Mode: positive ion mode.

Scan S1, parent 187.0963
{"peaks": [[187.0954,25,"C9H15O4+ (precursor)"],[169.0857,23,"C9H13O3+"],[155.0337,27],[151.0751,40,"C9H11O2+"],[141.0908,34,"C8H13O2+"],[127.0388,17,"C6H7O3+"],[123.0802,100,"C8H11O+"],[95.0854,35,"C7H11+"],[88.0214,27],[81.0698,39,"C6H9+"]]}
Call: The ion is C9H15O4+. RT 1.4 min.

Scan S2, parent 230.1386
{"peaks": [[230.1390,100,"C11H20NO4+ (precursor)"],[213.1116,36,"C11H17O4+"],[195.1010,52,"C11H15O3+"],[156.1014,33,"C8H14NO2+"],[153.0905,31,"C9H13O2+"],[139.0755,45,"C8H11O2+"],[135.0801,45,"C9H11O+"],[111.0803,38,"C7H11O+"],[95.0854,52,"C7H11+"],[83.0855,29,"C6H11+"]]}
Call: The ion is C11H20NO4+. RT 1.7 min.

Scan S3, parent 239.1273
{"peaks": [[239.1255,29,"C13H19O4+ (precursor)"],[221.1158,8],[216.0113,8],[195.1223,15],[163.0751,21,"C10H11O2+"],[133.0858,38,"C6H13O3+"],[105.0334,22,"C7H5O+"],[99.0438,7,"C5H7O2+"],[89.0596,100,"C4H9O2+"],[59.0493,9,"C3H7O+"]]}
Call: C13H19O4+; most likely C13H18O4 as [M+H]+. No structure assigned. RT 1.6 min.

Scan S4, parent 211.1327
{"peaks": [[169.1221,24,"C10H17O2+"],[153.0909,11,"C9H13O2+"],[151.1116,10,"C10H15O+"],[149.0596,100,"C9H9O2+"],[142.9817,11],[135.0802,11,"C9H11O+"],[109.0647,17,"C7H9O+"],[105.0334,50,"C7H5O+"],[99.0440,66,"C5H7O2+"],[95.0491,21,"C6H7O+"]]}
Call: The ion is C12H19O3+. RT 2.0 min.

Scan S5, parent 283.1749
{"peaks": [[283.1754,5,"C12H27O7+ (precursor)"],[265.1407,4],[242.0799,2],[239.1487,3,"C10H23O6+"],[177.1119,9,"C8H17O4+"],[133.0858,41,"C6H13O3+"],[107.0701,3],[90.0628,2],[89.0596,100,"C4H9O2+"],[87.0440,2,"C4H7O2+"]]}
Call: Putatively Hexaethylene glycol (C12H26O7, [M+H]+): OCCOCCOCCOCCOCCOCCO. Compound class: Organooxygen compounds. RT 1.5 min.

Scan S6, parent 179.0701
{"peaks": [[179.0692,69,"C10H11O3+ (precursor)"],[161.0596,49,"C10H9O2+"],[155.9747,22],[147.0439,100,"C9H7O2+"],[119.0491,78,"C8H7O+"],[116.0019,20],[73.0284,22,"C3H5O2+"],[58.0653,22],[56.9650,40],[55.0181,24,"C3H3O+"]]}
Call: C10H11O3+; most likely C10H10O3 as [M+H]+. No structure assigned. RT 2.0 min.
Candidates for C10H10O3 [M+H]+, with the chance of each: Coniferyl aldehyde, COc1cc(C=CC=O)ccc1O 0.22 | 3-(3-hydroxy-4-methoxyphenyl)prop-2-enal, COc1ccc(C=CC=O)cc1O 0.06 | Methyl 4-hydroxycinnamate, COC(=O)C=Cc1ccc(O)cc1 0.03 | none of these 0.69

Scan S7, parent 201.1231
{"peaks": [[177.9801,4],[158.1174,34,"C8H16NO2+"],[141.1103,5],[140.1068,100,"C8H14NO+"],[131.9741,6],[123.0803,20,"C8H11O+"],[97.1011,16,"C7H13+"],[95.0854,31,"C7H11+"],[81.0698,5,"C6H9+"],[56.0497,6,"C3H6N+"]]}
Call: The ion is C9H17N2O3+. RT 1.7 min.

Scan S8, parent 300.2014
{"peaks": [[284.1783,5],[283.1747,60,"C12H27O7+"],[259.9973,3],[239.1488,4,"C10H23O6+"],[195.1225,3],[177.1119,19],[133.0858,57,"C6H13O3+"],[107.0704,3],[89.0596,100,"C4H9O2+"],[87.0439,3]]}
Call: Hexaethylene glycol, OCCOCCOCCOCCOCCOCCO; C12H26O7, [M+NH4]+. No standard was run. Class: Organooxygen compounds. RT 1.7 min.
Candidates for C12H26O7 [M+NH4]+, with the chance of each: Hexaethylene glycol, OCCOCCOCCOCCOCCOCCO 0.94 | none of these 0.06

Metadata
Mass spectrometer: Q Exactive
Method: C18 positive ESI Q Exactive Plus
Run type: pooled QC
Study: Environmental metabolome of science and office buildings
Keywords: built environment
